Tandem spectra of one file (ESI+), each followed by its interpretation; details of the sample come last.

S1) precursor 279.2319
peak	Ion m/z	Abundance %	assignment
1	55.055	16	C4H7+
2	57.070	10	C4H9+
3	67.055	74	C5H7+
4	69.071	22	C5H9+
5	71.086	9	C5H11+
6	79.055	11	C6H7+
7	81.070	100	C6H9+
8	82.074	7
9	83.086	9	C6H11+
10	93.070	19	C7H9+
11	95.086	70	C7H11+
12	96.089	5
13	97.102	8	C7H13+
14	99.081	6	C6H11O+
15	107.086	17	C8H11+
16	109.102	38	C8H13+
17	119.085	8	C9H11+
18	121.101	15	C9H13+
19	123.117	15	C9H15+
20	133.101	6	C10H13+
21	135.117	14	C10H15+
22	137.132	12	C10H17+
23	149.132	8	C11H17+
24	161.133	6	C12H17+
25	173.132	6
26	219.748	9
27	261.221	6	C18H29O+ (H2O lost)
28	279.231	22	C18H31O2+ precursor
-> Ion formula C18H31O2+; adduct and structure open. Likely class: Fatty Acyls. Eluted at 463 s.

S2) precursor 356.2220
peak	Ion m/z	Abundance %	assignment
1	57.070	7	C4H9+
2	60.045	5	C2H6NO+
3	69.070	6	C5H9+
4	74.097	44	C4H12N+
5	81.071	5	C6H9+
6	95.086	8	C7H11+
7	114.128	8	C7H16N+
8	131.086	8	C10H11+
9	145.101	5	C11H13+
10	155.084	5
11	157.101	15	C12H13+
12	169.102	6	C13H13+
13	171.117	7	C13H15+
14	183.117	6	C14H15+
15	195.117	40	C15H15+
16	196.121	5
17	204.102	13	C12H14NO2+
18	209.132	7	C16H17+
19	211.148	5	C16H19+
20	236.153	5
21	251.179	100	C19H23+
22	252.181	24
23	253.194	13
24	255.138	7	C17H19O2+
25	287.161	6
26	297.184	22	C20H25O2+ (C2H5NO lost)
27	298.187	5
28	299.199	5
-> Ion formula C22H30NO3+; adduct and structure open. Eluted at 465 s.

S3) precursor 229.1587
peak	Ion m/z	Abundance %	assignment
1	107.049	3
2	133.065	6	C9H9O+ (C7H12 lost)
3	147.080	100	C10H11O+ (C6H10 lost)
4	148.084	14
5	159.080	50	C11H11O+ (C5H10 lost)
6	160.084	6
7	174.128	4
8	229.159	5	C16H21O+ precursor
-> Ion formula C16H21O+; adduct and structure open. Eluted at 469 s.

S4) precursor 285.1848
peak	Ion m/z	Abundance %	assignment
1	69.071	12	C5H9+
2	81.070	18	C6H9+
3	85.065	18	C5H9O+
4	90.977	12
5	95.086	22	C7H11+
6	107.086	13	C8H11+
7	109.102	16	C8H13+
8	133.101	13	C10H13+
9	147.080	14	C10H11O+
10	147.117	11	C11H15+
11	155.085	29	C12H11+
12	159.117	11	C12H15+
13	163.075	40	C10H11O2+
14	169.101	14	C13H13+
15	175.112	15	C12H15O+
16	183.117	15	C14H15+
17	187.112	10	C13H15O+ (C6H10O lost)
18	197.132	100	C15H17+ (C4H8O2 lost)
19	198.136	19
20	203.107	46	C13H15O2+ (C6H10 lost)
21	207.117	20	C16H15+ (C3H10O2 lost)
22	213.126	11
23	225.127	37	C16H17O+ (C3H8O lost)
24	239.178	41
25	249.163	12	C19H21+ (2 H2O lost)
26	257.190	12	C18H25O+ (CO lost)
27	267.174	27	C19H23O+ (H2O lost)
28	285.184	38	C19H25O2+ precursor
-> Ion formula C19H25O2+; adduct and structure open. Eluted at 470 s.

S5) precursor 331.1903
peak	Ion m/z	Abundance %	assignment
1	74.097	7
2	81.070	13	C6H9+
3	95.086	13	C7H11+
4	105.070	6	C8H9+
5	107.086	8	C8H11+
6	109.101	9	C8H13+
7	123.080	8	C8H11O+
8	133.101	8	C10H13+
9	143.086	7	C11H11+
10	147.080	36	C10H11O+
11	147.117	100	C11H15+
12	148.120	9
13	149.096	6	C10H13O+
14	185.132	6	C14H17+
15	197.133	9	C15H17+
16	199.148	7	C15H19+
17	203.106	12	C13H15O2+
18	209.133	14	C16H17+
19	213.127	12	C15H17O+
20	227.143	10	C16H19O+
21	241.194	7
22	269.190	21	C19H25O+ (CH2O3 lost)
23	285.184	14
24	287.201	36	C19H27O2+ (CO2 lost)
25	288.203	7
26	297.184	6
27	315.195	12
28	331.187	6
-> C20H27O4+; most likely C20H26O4 as [M+H]+. No structure assigned. Eluted at 471 s.
Chance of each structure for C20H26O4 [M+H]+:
15-Hydroxy-7-oxodehydroabietic acid, CC(C)(O)c1ccc2c(c1)C(=O)CC1C(C)(C(=O)O)CCCC21C, p=14%
CC(C)c1ccc2c(c1)CCC1C(C)(C(=O)O)CCCC21C(=O)O, p=3%
none of these, p=83%

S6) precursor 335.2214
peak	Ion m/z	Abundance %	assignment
1	74.097	24
2	81.070	25	C6H9+
3	93.070	29	C7H9+
4	95.086	33	C7H11+
5	105.070	28	C8H9+
6	107.086	28	C8H11+
7	109.101	38	C8H13+
8	111.081	22	C7H11O+
9	119.086	33	C9H11+
10	121.101	80	C9H13+
11	123.117	33	C9H15+
12	125.096	29	C8H13O+
13	133.101	28	C10H13+
14	135.117	35	C10H15+
15	145.102	42	C11H13+
16	147.117	100	C11H15+
17	149.096	22	C10H13O+
18	159.117	42	C12H15+
19	161.133	44	C12H17+
20	163.112	46	C11H15O+
21	181.122	48	C11H17O2+
22	193.122	32	C12H17O2+
23	197.132	22
24	243.210	28
25	253.196	39	C19H25+ (CH6O4 lost)
26	271.206	76	C19H27O+ (CH2O2 + H2O lost)
27	289.216	31	C19H29O2+ (CH2O2 lost)
28	335.219	25	C20H31O4+ precursor
-> C20H31O4+; most likely C20H30O4 as [M+H]+. No structure assigned. Eluted at 477 s.
Chance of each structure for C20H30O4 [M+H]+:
C=CC1(C)CC(O)C2(CCC3C(C)(C(=O)O)CCCC3(C)C2=O)C1, p=13%
CC1(C(=O)O)CCCC2(C)C3CCC4CC3(CCC12)CC4C(=O)O, p=6%
CC(C)C1=CC23CCC4C(C)(C(=O)O)CCCC4(C)C2CC1OO3, p=5%
CC1C(=O)C23CCC4C(C)(C(=O)O)CCCC4(C)C2(O)CCC1C3, p=4%
Agathic acid, C=C1CCC2C(C)(C(=O)O)CCCC2(C)C1CCC(C)=CC(=O)O, p=3%
none of these, p=69%

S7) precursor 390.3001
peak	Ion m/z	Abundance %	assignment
1	57.071	11	C4H9+
2	74.097	100	C4H12N+
3	75.100	4
4	80.948	4
5	149.023	8	C8H5O3+
6	331.224	13
7	345.289	11
8	358.150	5
-> Ion formula C24H40NO3+; adduct and structure open. Eluted at 479 s.

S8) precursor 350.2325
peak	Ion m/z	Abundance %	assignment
1	59.050	21	C3H7O+
2	67.055	10	C5H7+
3	74.061	44
4	74.097	20
5	80.948	9
6	81.071	19	C6H9+
7	83.086	11	C6H11+
8	90.977	8
9	93.070	18	C7H9+
10	95.086	22	C7H11+
11	98.060	10
12	105.070	14	C8H9+
13	107.086	20	C8H11+
14	109.101	26	C8H13+
15	116.071	23
16	119.086	13	C9H11+
17	121.101	20	C9H13+
18	123.117	16	C9H15+
19	133.102	14	C10H13+
20	135.117	15	C10H15+
21	147.080	11	C10H11O+
22	147.117	8	C11H15+
23	149.096	11	C10H13O+
24	161.132	16	C12H17+
25	191.179	100	C14H23+
26	192.183	15
27	217.195	16	C16H25+
28	218.839	23
-> Ion formula C20H32NO4+; adduct and structure open. Eluted at 481 s.

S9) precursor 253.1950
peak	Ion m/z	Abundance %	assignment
1	57.071	13	C4H9+
2	67.055	7	C5H7+
3	69.070	17	C5H9+
4	81.070	15	C6H9+
5	93.070	7	C7H9+
6	95.086	16	C7H11+
7	117.070	12	C9H9+
8	133.101	12	C10H13+
9	141.070	12	C11H9+
10	143.085	7	C11H11+
11	155.085	93	C12H11+ (C7H14 lost)
12	156.089	12
13	159.117	24	C12H15+ (C7H10 lost)
14	169.101	27	C13H13+ (C6H12 lost)
15	171.117	11	C13H15+ (C6H10 lost)
16	173.133	18	C13H17+ (C6H8 lost)
17	181.101	7	C14H13+ (C5H12 lost)
18	183.117	20	C14H15+ (C5H10 lost)
19	185.132	10	C14H17+ (C5H8 lost)
20	195.118	16	C15H15+ (C4H10 lost)
21	195.137	6
22	197.133	44	C15H17+ (C4H8 lost)
23	198.136	12
24	210.140	13	C16H18+•
25	211.148	71	C16H19+ (C3H6 lost)
26	212.151	14
27	217.881	19
28	253.195	100	C19H25+ precursor
-> Ion formula C19H25+; adduct and structure open. Eluted at 481 s.

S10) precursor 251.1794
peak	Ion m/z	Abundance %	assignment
1	57.070	5	C4H9+
2	81.070	4
3	95.086	7	C7H11+
4	109.101	5	C8H13+
5	155.086	7	C12H11+ (C7H12 lost)
6	167.085	11	C13H11+ (C6H12 lost)
7	179.085	5	C14H11+ (C5H12 lost)
8	180.093	4
9	181.101	7	C14H13+ (C5H10 lost)
10	191.180	8
11	194.109	9
12	195.114	3
13	197.116	3
14	197.133	3
15	208.124	10
16	209.132	100	C16H17+ (C3H6 lost)
17	210.136	18
18	211.147	5	C16H19+ (C3H4 lost)
19	251.179	34	C19H23+ precursor
-> Ion formula C19H23+; adduct and structure open. Eluted at 483 s.

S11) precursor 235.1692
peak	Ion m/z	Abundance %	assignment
1	55.055	7	C4H7+
2	57.070	24	C4H9+
3	62.963	4
4	67.027	5
5	69.070	7	C5H9+
6	81.070	11	C6H9+
7	93.070	6	C7H9+
8	95.086	16	C7H11+
9	107.085	6	C8H11+
10	109.065	5	C7H9O+
11	109.101	6	C8H13+
12	119.085	11	C9H11+
13	121.101	24	C9H13+
14	123.117	10	C9H15+
15	133.101	8	C10H13+
16	135.117	6	C10H15+
17	137.096	6	C9H13O+ (C6H10O lost)
18	179.106	100	C11H15O2+ (C4H8 lost)
19	180.110	12
20	184.940	5
21	189.091	5
22	217.159	5	C15H21O+ (H2O lost)
23	218.065	14
24	218.091	15
25	235.169	70	C15H23O2+ precursor
-> C15H23O2+; most likely C15H22O2 as [M+H]+. No structure assigned. Likely class: Prenol lipids. Eluted at 484 s.
Chance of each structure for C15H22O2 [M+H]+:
3,5-Ditert-butyl-4-hydroxybenzaldehyde, CC(C)(C)c1cc(C=O)cc(C(C)(C)C)c1O, p=46%
none of these, p=54%

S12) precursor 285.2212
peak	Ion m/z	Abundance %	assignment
1	67.055	5	C5H7+
2	69.070	6	C5H9+
3	81.070	6	C6H9+
4	85.065	5	C5H9O+
5	90.977	8
6	95.086	9	C7H11+
7	107.086	5	C8H11+
8	109.101	5	C8H13+
9	131.086	4	C10H11+
10	133.101	6	C10H13+
11	143.086	6	C11H11+
12	145.101	5	C11H13+
13	149.096	7	C10H13O+
14	155.086	11	C12H11+
15	157.101	8	C12H13+
16	159.117	6	C12H15+
17	169.100	8
18	171.116	4	C13H15+
19	173.132	6	C13H17+
20	183.116	5
21	197.132	100	C15H17+ (C5H12O lost)
22	198.136	17
23	199.148	6	C15H19+ (C5H10O lost)
24	213.163	5
25	225.128	5
26	239.179	54	C18H23+ (C2H6O lost)
27	240.182	16
28	285.220	5	C20H29O+ precursor
-> Ion formula C20H29O+; adduct and structure open. Eluted at 489 s.

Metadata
Source given for the study: environmental samples
Acquired on: Q Exactive HF
Preparation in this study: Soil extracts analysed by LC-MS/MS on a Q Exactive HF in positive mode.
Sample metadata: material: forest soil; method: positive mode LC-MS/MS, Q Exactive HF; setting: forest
Data set: Tuebingen Forest Soil Meta-Metabolome
Tags: Soil, Meta-Metabolome
MassIVE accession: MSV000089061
